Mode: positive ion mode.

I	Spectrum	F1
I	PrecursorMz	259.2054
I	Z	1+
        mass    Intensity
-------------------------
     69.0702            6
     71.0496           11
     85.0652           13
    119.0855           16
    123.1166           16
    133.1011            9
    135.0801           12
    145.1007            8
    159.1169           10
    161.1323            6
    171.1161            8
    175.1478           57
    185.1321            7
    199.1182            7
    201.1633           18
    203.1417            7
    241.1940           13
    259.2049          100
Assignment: Ion formula C18H27O+; adduct and structure open. Class: Prenol lipids. Observed at 1104 s.
Peak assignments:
- 259.2049 = precursor
- 241.1940 = C18H25+
- 201.1633 = C15H21+
- 185.1321 = C14H17+
- 175.1478 = C13H19+
- 171.1161 = C13H15+
- 161.1323 = C12H17+
- 159.1169 = C12H15+
- 145.1007 = C11H13+
- 135.0801 = C9H11O+
- 133.1011 = C10H13+
- 123.1166 = C9H15+
- 119.0855 = C9H11+
- 85.0652 = C5H9O+
- 71.0496 = C4H7O+
- 69.0702 = C5H9+

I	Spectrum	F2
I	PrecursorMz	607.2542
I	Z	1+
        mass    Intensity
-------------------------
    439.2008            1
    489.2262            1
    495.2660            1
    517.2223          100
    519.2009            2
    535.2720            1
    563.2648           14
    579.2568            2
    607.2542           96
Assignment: C35H35N4O6+; most likely C35H34N4O6 as [M+H]+. No structure assigned. Class: Tetrapyrroles and derivatives. Observed at 1214 s.
Peak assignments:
- 607.2542 = precursor
- 563.2648 = C34H35N4O4+
- 517.2223 = C32H29N4O3+

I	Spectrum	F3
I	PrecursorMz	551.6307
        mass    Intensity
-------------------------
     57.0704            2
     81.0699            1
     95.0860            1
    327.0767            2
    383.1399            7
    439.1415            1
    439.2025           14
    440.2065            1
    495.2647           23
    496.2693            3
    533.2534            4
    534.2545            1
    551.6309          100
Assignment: No confident match or formula. Observed at 1147 s.

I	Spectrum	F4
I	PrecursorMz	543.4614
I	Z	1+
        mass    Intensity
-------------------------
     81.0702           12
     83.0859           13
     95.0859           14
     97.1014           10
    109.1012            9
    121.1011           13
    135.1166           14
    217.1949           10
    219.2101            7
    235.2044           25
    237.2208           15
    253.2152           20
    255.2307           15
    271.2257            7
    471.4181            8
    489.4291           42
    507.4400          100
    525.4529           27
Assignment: C32H63O6+; most likely C32H62O6 as [M+H]+. No structure assigned. Observed at 1149 s.
Peak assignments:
- 507.4400 = C32H59O4+
- 489.4291 = C32H57O3+
- 471.4181 = C32H55O2+
- 271.2257 = C16H31O3+
- 255.2307 = C16H31O2+
- 253.2152 = C16H29O2+
- 237.2208 = C16H29O+
- 235.2044 = C16H27O+
- 219.2101 = C16H27+
- 217.1949 = C16H25+
- 135.1166 = C10H15+
- 121.1011 = C9H13+
- 109.1012 = C8H13+
- 97.1014 = C7H13+
- 95.0859 = C7H11+
- 83.0859 = C6H11+
- 81.0702 = C6H9+

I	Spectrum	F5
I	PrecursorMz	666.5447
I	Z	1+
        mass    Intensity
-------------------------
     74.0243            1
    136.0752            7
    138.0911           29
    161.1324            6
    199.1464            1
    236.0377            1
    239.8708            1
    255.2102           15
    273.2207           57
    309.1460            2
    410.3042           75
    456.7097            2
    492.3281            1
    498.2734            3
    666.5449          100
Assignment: Tentative composition C43H72NO4+. Observed at 1152 s.
Peak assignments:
- 666.5449 = precursor
- 410.3042 = C27H40NO2+
- 273.2207 = C19H29O+
- 255.2102 = C19H27+
- 161.1324 = C12H17+
- 138.0911 = C8H12NO+
- 136.0752 = C8H10NO+

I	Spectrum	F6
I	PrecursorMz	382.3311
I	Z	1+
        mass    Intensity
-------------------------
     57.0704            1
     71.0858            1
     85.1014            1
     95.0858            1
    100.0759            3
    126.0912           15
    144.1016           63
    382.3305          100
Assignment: Ion formula C23H44NO3+; adduct and structure open. Observed at 1195 s.
Peak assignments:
- 382.3305 = precursor
- 144.1016 = C7H14NO2+
- 126.0912 = C7H12NO+
- 100.0759 = C5H10NO+

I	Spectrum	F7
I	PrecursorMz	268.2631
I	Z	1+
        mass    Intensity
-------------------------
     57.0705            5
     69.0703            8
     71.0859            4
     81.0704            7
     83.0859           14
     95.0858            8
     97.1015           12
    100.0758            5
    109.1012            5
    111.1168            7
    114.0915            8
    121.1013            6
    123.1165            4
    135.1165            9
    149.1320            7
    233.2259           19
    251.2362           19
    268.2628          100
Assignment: Ion formula C17H34NO+; adduct and structure open. Observed at 1095 s.
Peak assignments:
- 268.2628 = precursor
- 251.2362 = C17H31O+
- 233.2259 = C17H29+
- 135.1165 = C10H15+
- 123.1165 = C9H15+
- 121.1013 = C9H13+
- 114.0915 = C6H12NO+
- 111.1168 = C8H15+
- 109.1012 = C8H13+
- 100.0758 = C5H10NO+
- 97.1015 = C7H13+
- 95.0858 = C7H11+
- 83.0859 = C6H11+
- 81.0704 = C6H9+
- 71.0859 = C5H11+
- 69.0703 = C5H9+
- 57.0705 = C4H9+

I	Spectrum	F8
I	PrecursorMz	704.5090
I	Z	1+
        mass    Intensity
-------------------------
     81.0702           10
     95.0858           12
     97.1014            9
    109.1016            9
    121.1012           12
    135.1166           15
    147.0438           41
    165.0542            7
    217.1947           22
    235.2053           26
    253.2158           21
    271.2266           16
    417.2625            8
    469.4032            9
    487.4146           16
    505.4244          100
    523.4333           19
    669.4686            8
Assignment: C41H70NO8+; most likely C41H66O8 as [M+NH4]+. No structure assigned. Observed at 1228 s.
Peak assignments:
- 505.4244 = C32H57O4+
- 487.4146 = C32H55O3+
- 469.4032 = C32H53O2+
- 417.2625 = C25H37O5+
- 271.2266 = C16H31O3+
- 253.2158 = C16H29O2+
- 235.2053 = C16H27O+
- 217.1947 = C16H25+
- 165.0542 = C9H9O3+
- 147.0438 = C9H7O2+
- 135.1166 = C10H15+
- 121.1012 = C9H13+
- 109.1016 = C8H13+
- 97.1014 = C7H13+
- 95.0858 = C7H11+
- 81.0702 = C6H9+

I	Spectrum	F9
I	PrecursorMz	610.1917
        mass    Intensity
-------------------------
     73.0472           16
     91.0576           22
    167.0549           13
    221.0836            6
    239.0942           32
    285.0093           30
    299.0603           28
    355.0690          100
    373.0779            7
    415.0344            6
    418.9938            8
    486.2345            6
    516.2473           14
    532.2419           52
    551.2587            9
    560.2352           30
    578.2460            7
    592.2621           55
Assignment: Not annotated. Observed at 1140 s.

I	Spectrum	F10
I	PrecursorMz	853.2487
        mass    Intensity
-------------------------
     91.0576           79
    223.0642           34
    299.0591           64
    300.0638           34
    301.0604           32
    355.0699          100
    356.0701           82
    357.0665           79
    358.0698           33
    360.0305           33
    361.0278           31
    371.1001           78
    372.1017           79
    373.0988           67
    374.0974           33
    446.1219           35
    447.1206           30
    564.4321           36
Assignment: Not annotated. Observed at 1128 s.

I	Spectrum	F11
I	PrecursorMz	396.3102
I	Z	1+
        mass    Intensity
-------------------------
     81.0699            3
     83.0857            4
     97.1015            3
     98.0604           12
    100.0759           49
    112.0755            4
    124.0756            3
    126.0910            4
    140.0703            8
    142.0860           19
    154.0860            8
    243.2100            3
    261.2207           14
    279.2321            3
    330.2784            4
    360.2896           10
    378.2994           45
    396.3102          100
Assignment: Ion formula C23H42NO4+; adduct and structure open. Observed at 1075 s.
Peak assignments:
- 396.3102 = precursor
- 378.2994 = C23H40NO3+
- 360.2896 = C23H38NO2+
- 330.2784 = C22H36NO+
- 279.2321 = C18H31O2+
- 261.2207 = C18H29O+
- 154.0860 = C8H12NO2+
- 142.0860 = C7H12NO2+
- 140.0703 = C7H10NO2+
- 126.0910 = C7H12NO+
- 124.0756 = C7H10NO+
- 112.0755 = C6H10NO+
- 100.0759 = C5H10NO+
- 98.0604 = C5H8NO+
- 97.1015 = C7H13+
- 83.0857 = C6H11+
- 81.0699 = C6H9+

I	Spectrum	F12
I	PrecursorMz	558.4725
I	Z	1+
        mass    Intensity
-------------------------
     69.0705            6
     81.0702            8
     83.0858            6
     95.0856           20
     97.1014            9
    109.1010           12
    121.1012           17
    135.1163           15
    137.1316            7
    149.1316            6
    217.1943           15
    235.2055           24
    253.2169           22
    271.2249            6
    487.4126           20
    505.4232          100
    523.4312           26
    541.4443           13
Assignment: Ion formula C32H64NO6+; adduct and structure open. Observed at 1163 s.
Peak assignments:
- 541.4443 = C32H61O6+
- 505.4232 = C32H57O4+
- 487.4126 = C32H55O3+
- 253.2169 = C16H29O2+
- 235.2055 = C16H27O+
- 217.1943 = C16H25+
- 149.1316 = C11H17+
- 137.1316 = C10H17+
- 135.1163 = C10H15+
- 121.1012 = C9H13+
- 109.1010 = C8H13+
- 97.1014 = C7H13+
- 95.0856 = C7H11+
- 83.0858 = C6H11+
- 81.0702 = C6H9+
- 69.0705 = C5H9+

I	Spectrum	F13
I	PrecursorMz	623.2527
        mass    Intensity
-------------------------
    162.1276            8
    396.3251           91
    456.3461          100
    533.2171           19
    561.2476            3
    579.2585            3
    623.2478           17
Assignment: No confident match or formula. Observed at 1090 s.

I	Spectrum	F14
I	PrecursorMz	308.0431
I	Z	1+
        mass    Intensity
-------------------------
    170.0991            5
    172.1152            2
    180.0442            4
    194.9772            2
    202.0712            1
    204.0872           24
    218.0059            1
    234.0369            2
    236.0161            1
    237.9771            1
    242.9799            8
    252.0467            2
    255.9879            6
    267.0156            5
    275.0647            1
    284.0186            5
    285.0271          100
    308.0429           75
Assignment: No annotation. Observed at 1076 s.

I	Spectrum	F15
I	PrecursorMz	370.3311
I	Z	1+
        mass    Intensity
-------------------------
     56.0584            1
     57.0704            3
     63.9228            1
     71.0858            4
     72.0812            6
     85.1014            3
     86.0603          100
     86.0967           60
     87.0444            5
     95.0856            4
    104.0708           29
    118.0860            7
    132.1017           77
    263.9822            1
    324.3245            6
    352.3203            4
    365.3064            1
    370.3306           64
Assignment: C22H44NO3+; most likely C22H43NO3 as [M+H]+. No structure assigned. Observed at 1188 s.
Peak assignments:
- 370.3306 = precursor
- 132.1017 = C6H14NO2+
- 118.0860 = C5H12NO2+
- 104.0708 = C4H10NO2+
- 87.0444 = C4H7O2+
- 86.0967 = C5H12N+
- 86.0603 = C4H8NO+
- 72.0812 = C4H10N+
Possible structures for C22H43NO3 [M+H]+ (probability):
- N-Stearoyl GABA, CCCCCCCCCCCCCCCCCC(=O)NCCCC(=O)O (24%)
- none of these (76%)

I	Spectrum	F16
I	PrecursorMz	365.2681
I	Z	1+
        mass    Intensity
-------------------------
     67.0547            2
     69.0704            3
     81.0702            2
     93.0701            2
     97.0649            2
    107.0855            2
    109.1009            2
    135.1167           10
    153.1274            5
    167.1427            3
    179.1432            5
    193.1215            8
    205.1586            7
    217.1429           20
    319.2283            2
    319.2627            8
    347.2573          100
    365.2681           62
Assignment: C22H37O4+; most likely C22H36O4 as [M+H]+. No structure assigned. Class: Fatty Acyls. Observed at 1100 s.
Peak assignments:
- 365.2681 = precursor
- 347.2573 = C22H35O3+
- 319.2627 = C21H35O2+
- 217.1429 = C11H21O4+
- 205.1586 = C14H21O+
- 193.1215 = C12H17O2+
- 179.1432 = C12H19O+
- 153.1274 = C10H17O+
- 135.1167 = C10H15+
Possible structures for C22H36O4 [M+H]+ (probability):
- CCCCCc1oc(C(=O)CCCCCCCCCC(=O)O)c(C)c1C (in silico) (19%)
- none of these (81%)

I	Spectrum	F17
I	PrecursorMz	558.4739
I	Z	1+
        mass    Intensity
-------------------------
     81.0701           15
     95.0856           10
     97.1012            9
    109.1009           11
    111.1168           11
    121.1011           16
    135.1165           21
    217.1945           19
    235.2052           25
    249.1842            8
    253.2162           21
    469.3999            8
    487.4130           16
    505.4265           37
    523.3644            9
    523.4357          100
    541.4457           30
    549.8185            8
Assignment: C32H64NO6+; most likely C32H60O6 as [M+NH4]+. No structure assigned. Observed at 1138 s.
Peak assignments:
- 541.4457 = C32H61O6+
- 523.4357 = C32H59O5+
- 487.4130 = C32H55O3+
- 253.2162 = C16H29O2+
- 249.1842 = C16H25O2+
- 235.2052 = C16H27O+
- 217.1945 = C16H25+
- 135.1165 = C10H15+
- 121.1011 = C9H13+
- 111.1168 = C8H15+
- 109.1009 = C8H13+
- 97.1012 = C7H13+
- 95.0856 = C7H11+
- 81.0701 = C6H9+
Possible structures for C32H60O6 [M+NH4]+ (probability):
- Malyngolide dimer, CCCCCCCCCC1(CO)CCC(C)C(=O)OC(CO)(CCCCCCCCC)CCC(C)C(=O)O1 (15%)
- none of these (85%)

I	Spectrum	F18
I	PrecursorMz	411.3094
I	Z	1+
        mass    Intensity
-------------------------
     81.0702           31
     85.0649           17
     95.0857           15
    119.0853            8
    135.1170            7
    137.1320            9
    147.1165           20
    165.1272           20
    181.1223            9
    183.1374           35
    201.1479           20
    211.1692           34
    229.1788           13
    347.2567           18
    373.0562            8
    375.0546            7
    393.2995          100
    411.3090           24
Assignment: Tentative composition C24H43O5+. Observed at 1115 s.
Peak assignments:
- 411.3090 = precursor
- 393.2995 = C24H41O4+
- 347.2567 = C22H35O3+
- 229.1788 = C13H25O3+
- 211.1692 = C13H23O2+
- 201.1479 = C11H21O3+
- 183.1374 = C11H19O2+
- 181.1223 = C11H17O2+
- 165.1272 = C11H17O+
- 147.1165 = C11H15+
- 137.1320 = C10H17+
- 135.1170 = C10H15+
- 119.0853 = C9H11+
- 95.0857 = C7H11+
- 85.0649 = C5H9O+
- 81.0702 = C6H9+

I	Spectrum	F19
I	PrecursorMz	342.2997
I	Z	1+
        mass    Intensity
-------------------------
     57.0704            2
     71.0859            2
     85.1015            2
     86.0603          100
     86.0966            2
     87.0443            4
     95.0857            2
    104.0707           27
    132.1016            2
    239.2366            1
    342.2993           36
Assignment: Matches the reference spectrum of GABA-C16:0. Formula C20H39NO3, ion [M+H]+, structure CCCCCCCCCCCCCCCC(=O)NCCCC(=O)O. The spectrum does not separate it from N-Stearoylglycine. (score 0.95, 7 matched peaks). Observed at 1094 s.
Peak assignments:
- 342.2993 = precursor
- 239.2366 = C16H31O+
- 104.0707 = C4H10NO2+
- 95.0857 = C7H11+
- 87.0443 = C4H7O2+
- 86.0603 = C4H8NO+
- 85.1015 = C6H13+
- 71.0859 = C5H11+
- 57.0704 = C4H9+

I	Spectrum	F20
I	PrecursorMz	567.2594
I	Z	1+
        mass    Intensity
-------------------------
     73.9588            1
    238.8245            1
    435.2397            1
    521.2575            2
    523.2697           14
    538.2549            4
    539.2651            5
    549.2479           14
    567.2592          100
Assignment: C33H35N4O5+; most likely C33H34N4O5 as [M+H]+. No structure assigned. Class: Tetrapyrroles and derivatives. Observed at 1114 s.
Peak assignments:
- 567.2592 = precursor
- 549.2479 = C33H33N4O4+
- 539.2651 = C32H35N4O4+
- 523.2697 = C32H35N4O3+
Possible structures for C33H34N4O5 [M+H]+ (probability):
- C=Cc1c2[nH]c(c1C)C=C1NC(=C3c4[nH]c(c(C)c4C(=O)C3C(=O)O)C=c3[nH]c(c(C)c3C)=C2)C(CCC(=O)O)C1C (8%)
- C=CC1=c2cc(C)c([nH]2)=Cc2[nH]c(c(CCC(=O)O)c2C)C=c2[nH]c(c(C)c2CCC(=O)O)=C(C=O)c2cc(C)c1[nH]2 (4%)
- none of these (88%)

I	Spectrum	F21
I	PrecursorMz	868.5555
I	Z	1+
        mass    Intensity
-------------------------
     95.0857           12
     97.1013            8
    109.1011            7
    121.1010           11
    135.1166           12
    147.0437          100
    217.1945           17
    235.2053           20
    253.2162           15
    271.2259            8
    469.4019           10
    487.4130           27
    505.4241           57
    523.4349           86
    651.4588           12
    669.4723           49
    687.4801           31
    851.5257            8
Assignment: C50H78NO11+; most likely C50H74O11 as [M+NH4]+. No structure assigned. Observed at 1087 s.
Peak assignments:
- 669.4723 = C41H65O7+
- 523.4349 = C32H59O5+
- 505.4241 = C32H57O4+
- 487.4130 = C32H55O3+
- 271.2259 = C16H31O3+
- 253.2162 = C16H29O2+
- 235.2053 = C16H27O+
- 217.1945 = C16H25+
- 147.0437 = C9H7O2+
- 135.1166 = C10H15+
- 121.1010 = C9H13+
- 109.1011 = C8H13+
- 97.1013 = C7H13+
- 95.0857 = C7H11+

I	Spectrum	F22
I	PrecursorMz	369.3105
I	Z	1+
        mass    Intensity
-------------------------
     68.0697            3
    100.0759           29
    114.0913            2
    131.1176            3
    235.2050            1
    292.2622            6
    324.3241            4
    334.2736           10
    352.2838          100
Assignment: Ion formula C21H41N2O3+; adduct and structure open. Observed at 1083 s.
Peak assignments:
- 352.2838 = C21H38NO3+
- 334.2736 = C21H36NO2+
- 292.2622 = C19H34NO+
- 100.0759 = C5H10NO+

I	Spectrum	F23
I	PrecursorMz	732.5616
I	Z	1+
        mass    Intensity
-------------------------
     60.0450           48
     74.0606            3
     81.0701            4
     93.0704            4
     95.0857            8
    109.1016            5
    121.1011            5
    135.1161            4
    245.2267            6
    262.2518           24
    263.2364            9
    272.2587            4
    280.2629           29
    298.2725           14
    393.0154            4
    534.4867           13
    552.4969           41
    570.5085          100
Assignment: C40H78NO10+; most likely C40H77NO10 as [M+H]+. No structure assigned. Observed at 1190 s.
Peak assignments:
- 570.5085 = C34H68NO5+
- 552.4969 = C34H66NO4+
- 534.4867 = C34H64NO3+
- 280.2629 = C18H34NO+
- 272.2587 = C16H34NO2+
- 263.2364 = C18H31O+
- 262.2518 = C18H32N+
- 245.2267 = C18H29+
- 121.1011 = C9H13+
- 109.1016 = C8H13+
- 95.0857 = C7H11+
- 81.0701 = C6H9+
- 60.0450 = C2H6NO+

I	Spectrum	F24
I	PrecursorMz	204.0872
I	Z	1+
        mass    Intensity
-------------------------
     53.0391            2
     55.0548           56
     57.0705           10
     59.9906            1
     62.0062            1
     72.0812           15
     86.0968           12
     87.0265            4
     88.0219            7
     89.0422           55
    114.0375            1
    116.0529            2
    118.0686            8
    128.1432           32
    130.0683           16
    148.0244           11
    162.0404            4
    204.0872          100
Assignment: Ion formula C9H18NS2+; adduct and structure open. Observed at 1135 s.
Peak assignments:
- 204.0872 = precursor
- 162.0404 = C6H12NS2+
- 148.0244 = C5H10NS2+
- 130.0683 = C6H12NS+
- 128.1432 = C8H18N+
- 118.0686 = C5H12NS+
- 89.0422 = C4H9S+
- 88.0219 = C3H6NS+
- 87.0265 = C4H7S+
- 86.0968 = C5H12N+
- 72.0812 = C4H10N+
- 57.0705 = C4H9+
- 55.0548 = C4H7+

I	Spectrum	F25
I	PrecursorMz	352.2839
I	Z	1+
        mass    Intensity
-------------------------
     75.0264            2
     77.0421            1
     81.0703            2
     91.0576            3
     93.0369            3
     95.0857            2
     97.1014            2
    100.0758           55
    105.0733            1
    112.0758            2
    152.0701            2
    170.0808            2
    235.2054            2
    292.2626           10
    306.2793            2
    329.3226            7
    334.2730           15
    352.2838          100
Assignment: Ion formula C21H38NO3+; adduct and structure open. Possibly an in-source product of F22. Observed at 1081 s.
Peak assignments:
- 352.2838 = precursor
- 334.2730 = C21H36NO2+
- 292.2626 = C19H34NO+
- 235.2054 = C16H27O+
- 170.0808 = C8H12NO3+
- 100.0758 = C5H10NO+

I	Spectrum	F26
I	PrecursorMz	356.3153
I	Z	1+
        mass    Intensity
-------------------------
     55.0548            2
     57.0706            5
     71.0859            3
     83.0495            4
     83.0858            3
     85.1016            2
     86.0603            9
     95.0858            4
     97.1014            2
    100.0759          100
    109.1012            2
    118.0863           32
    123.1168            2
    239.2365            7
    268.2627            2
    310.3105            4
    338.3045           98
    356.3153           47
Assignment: C21H42NO3+; most likely C21H41NO3 as [M+H]+. No structure assigned. Observed at 1126 s.
Peak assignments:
- 356.3153 = precursor
- 338.3045 = C21H40NO2+
- 239.2365 = C16H31O+
- 118.0863 = C5H12NO2+
- 100.0759 = C5H10NO+
- 86.0603 = C4H8NO+
- 57.0706 = C4H9+

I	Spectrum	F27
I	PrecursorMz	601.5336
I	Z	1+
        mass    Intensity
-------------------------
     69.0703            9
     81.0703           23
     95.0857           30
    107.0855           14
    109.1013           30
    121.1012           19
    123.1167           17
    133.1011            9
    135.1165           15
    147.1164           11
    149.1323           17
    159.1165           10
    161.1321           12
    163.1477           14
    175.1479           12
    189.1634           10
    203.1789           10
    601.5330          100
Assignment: Formula C43H68O ([M+H]+), rings plus double bonds: 10. No structure assigned. Observed at 1221 s.
Peak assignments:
- 601.5330 = precursor
- 203.1789 = C15H23+
- 189.1634 = C14H21+
- 175.1479 = C13H19+
- 163.1477 = C12H19+
- 161.1321 = C12H17+
- 159.1165 = C12H15+
- 149.1323 = C11H17+
- 147.1164 = C11H15+
- 135.1165 = C10H15+
- 133.1011 = C10H13+
- 123.1167 = C9H15+
- 121.1012 = C9H13+
- 109.1013 = C8H13+
- 107.0855 = C8H11+
- 95.0857 = C7H11+
- 81.0703 = C6H9+
- 69.0703 = C5H9+

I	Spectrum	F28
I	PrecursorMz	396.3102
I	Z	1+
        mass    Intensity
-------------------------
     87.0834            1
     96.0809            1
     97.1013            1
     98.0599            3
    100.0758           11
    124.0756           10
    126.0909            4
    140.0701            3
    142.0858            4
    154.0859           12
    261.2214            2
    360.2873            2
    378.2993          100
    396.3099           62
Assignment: Ion formula C23H42NO4+; adduct and structure open. Observed at 1161 s.
Peak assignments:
- 396.3099 = precursor
- 378.2993 = C23H40NO3+
- 154.0859 = C8H12NO2+
- 124.0756 = C7H10NO+
- 100.0758 = C5H10NO+

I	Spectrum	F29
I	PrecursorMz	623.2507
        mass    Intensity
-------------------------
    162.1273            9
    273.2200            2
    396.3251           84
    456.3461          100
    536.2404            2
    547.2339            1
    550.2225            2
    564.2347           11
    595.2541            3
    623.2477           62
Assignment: Unassigned. Observed at 1080 s.

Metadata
Species: Solanum pseudoquina
MS platform: Q Exactive Plus
Preparation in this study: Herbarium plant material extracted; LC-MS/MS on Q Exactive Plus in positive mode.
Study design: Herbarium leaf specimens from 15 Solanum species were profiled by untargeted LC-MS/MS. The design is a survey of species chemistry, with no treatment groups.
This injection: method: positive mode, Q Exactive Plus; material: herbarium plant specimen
Dataset: RFA Herbarium Solanum samples 2018
Repository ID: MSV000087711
